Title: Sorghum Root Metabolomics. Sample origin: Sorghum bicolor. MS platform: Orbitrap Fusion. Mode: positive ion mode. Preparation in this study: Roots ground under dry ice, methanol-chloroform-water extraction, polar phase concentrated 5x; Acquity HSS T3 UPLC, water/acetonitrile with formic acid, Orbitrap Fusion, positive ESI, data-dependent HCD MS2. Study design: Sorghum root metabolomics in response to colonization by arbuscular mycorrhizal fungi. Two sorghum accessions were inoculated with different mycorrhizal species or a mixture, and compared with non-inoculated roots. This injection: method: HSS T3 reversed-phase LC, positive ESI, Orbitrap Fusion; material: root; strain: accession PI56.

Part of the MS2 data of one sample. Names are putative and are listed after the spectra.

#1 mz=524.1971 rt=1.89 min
83.085 : 10 "C6H11+", 100.112 : 66, 103.094 : 6, 118.086 : 10, 123.044 : 8 "C7H7O2+", 124.863 : 6
136.075 : 59, 137.059 : 6 "C8H9O2+", 147.044 : 16 "C9H7O2+", 165.054 : 100 "C9H9O3+", 182.081 : 78 "C9H12NO3+", 211.892 : 6
#2 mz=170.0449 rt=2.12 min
81.033 : 7 "C5H5O+ loss of C2H3NO3", 83.049 : 13 "C5H7O+ loss of C2HNO3", 93.034 : 8 "C6H5O+ loss of CH3NO3", 101.981 : 6, 111.007 : 11 "C5H3O3+ loss of C2H5NO", 111.044 : 100 "C6H7O2+ loss of CHNO2"
121.039 : 9, 139.038 : 16, 156.037 : 5
#3 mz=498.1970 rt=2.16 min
103.054 : 5 "C8H7+", 120.080 : 100 "C8H10N+", 166.086 : 59 "C9H12NO2+", 188.071 : 6 "C11H10NO2+", 189.074 : 5, 311.026 : 4
365.828 : 4
#4 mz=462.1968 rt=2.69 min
86.096 : 95 "C5H12N+", 132.101 : 100 "C6H14NO2+", 150.055 : 8 "C8H8NO2+"
#5 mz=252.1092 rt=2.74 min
97.030 : 5, 130.049 : 14 "C5H8NO3+ loss of C5H6N4", 133.065 : 6, 136.061 : 100 "C5H6N5+ loss of C5H8O3", 161.059 : 7, 170.999 : 6
209.043 : 5
#6 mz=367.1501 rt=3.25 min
130.065 : 12 "C9H8N+", 144.081 : 35 "C10H10N+", 146.060 : 8 "C9H8NO+", 156.081 : 42 "C11H10N+", 158.096 : 8 "C11H12N+", 160.075 : 19 "C10H10NO+"
168.081 : 23 "C12H10N+ loss of C5H13NO7", 170.060 : 39 "C11H8NO+ loss of C6H15NO6", 182.060 : 26 "C12H8NO+ loss of C5H15NO6", 183.091 : 11 "C12H11N2+ loss of C5H12O7", 184.075 : 59 "C12H10NO+ loss of C5H13NO6", 188.070 : 44 "C11H10NO2+ loss of C6H13NO5"
196.076 : 6, 198.090 : 6 "C13H12NO+ loss of C4H11NO6", 200.071 : 8 "C12H10NO2+ loss of C5H13NO5", 202.086 : 53 "C12H12NO2+ loss of C5H11NO5", 208.075 : 11 "C14H10NO+ loss of C3H13NO6", 210.091 : 7 "C14H12NO+ loss of C3H11NO6"
212.071 : 22, 222.092 : 6, 224.070 : 14 "C14H10NO2+ loss of C3H13NO5", 228.066 : 11, 229.097 : 37 "C13H13N2O2+ loss of C4H10O5", 230.081 : 100 "C13H12NO3+ loss of C4H11NO4"
240.101 : 6 "C15H14NO2+ loss of C2H9NO5", 254.081 : 15 "C15H12NO3+ loss of C2H11NO4", 258.113 : 23 "C15H16NO3+ loss of C2H7NO4", 332.112 : 25 "C17H18NO6+ loss of H2O + NH3"
#7 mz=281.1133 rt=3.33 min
84.044 : 26 "C4H6NO+ loss of C9H11NO4", 107.049 : 22 "C7H7O+ loss of C6H10N2O4", 134.060 : 100 "C8H8NO+ loss of C5H9NO4", 135.044 : 12 "C8H7O2+ loss of C5H10N2O3", 152.070 : 17 "C8H10NO2+ loss of C5H7NO3", 190.086 : 16 "C11H12NO2+ loss of C2H5NO3"
243.763 : 5
#8 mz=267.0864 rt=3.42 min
116.982 : 4 "C3HO5+ loss of C10H14O", 119.049 : 8 "C8H7O+ loss of C5H8O5", 131.049 : 4 "C9H7O+ loss of C4H8O5", 147.044 : 21 "C9H7O2+ loss of C4H8O4", 153.054 : 28 "C8H9O3+ loss of C5H6O3", 161.059 : 7 "C10H9O2+ loss of C3H6O4"
162.031 : 7, 165.055 : 4 "C9H9O3+ loss of C4H6O3", 174.985 : 4, 177.054 : 100 "C10H9O3+ loss of C3H6O3", 189.055 : 6 "C11H9O3+ loss of C2H6O3", 192.041 : 9
203.068 : 6

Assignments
1 (524.1971): Level 4: C21H34NO14+.
2 (170.0449): Ion formula C7H8NO4+; adduct and structure open. (p = 0.99)
3 (498.1970): Ion formula C23H32NO11+; adduct and structure open. (p = 0.94)
4 (462.1968): Ion formula probably C20H32NO11+. (p = 0.57)
5 (252.1092): C10H14N5O3+; most likely C10H13N5O3 as [M+H]+. No structure assigned.
Ranked candidates for C10H13N5O3 [M+H]+: cordycepin, Nc1ncnc2c1ncn2C1OC(CO)CC1O: 20%; 5'-deoxyadenosine, CC1OC(n2cnc3c(N)ncnc32)C(O)C1O: 4%; not listed: 76%
6 (367.1501): Formula C17H22N2O7 ([M+H]+), rings plus double bonds: 8. No structure assigned.
7 (281.1133): C13H17N2O5+; most likely C13H16N2O5 as [M+H]+. No structure assigned. Likely class: Carboxylic acids and derivatives.
Ranked candidates for C13H16N2O5 [M+H]+: NC(CCC(=O)NCc1ccc(C(=O)O)cc1)C(=O)O: 20%; NC(CCC(=O)NCC(=O)c1ccc(O)cc1)C(=O)O (in silico): 13%; 2-[[4-(aminomethyl)benzoyl]amino]pentanedioic acid, NCc1ccc(C(=O)NC(CCC(=O)O)C(=O)O)cc1: 4%; not listed: 63%
8 (267.0864): Ion formula C13H15O6+; adduct and structure open. (p = 1.00)
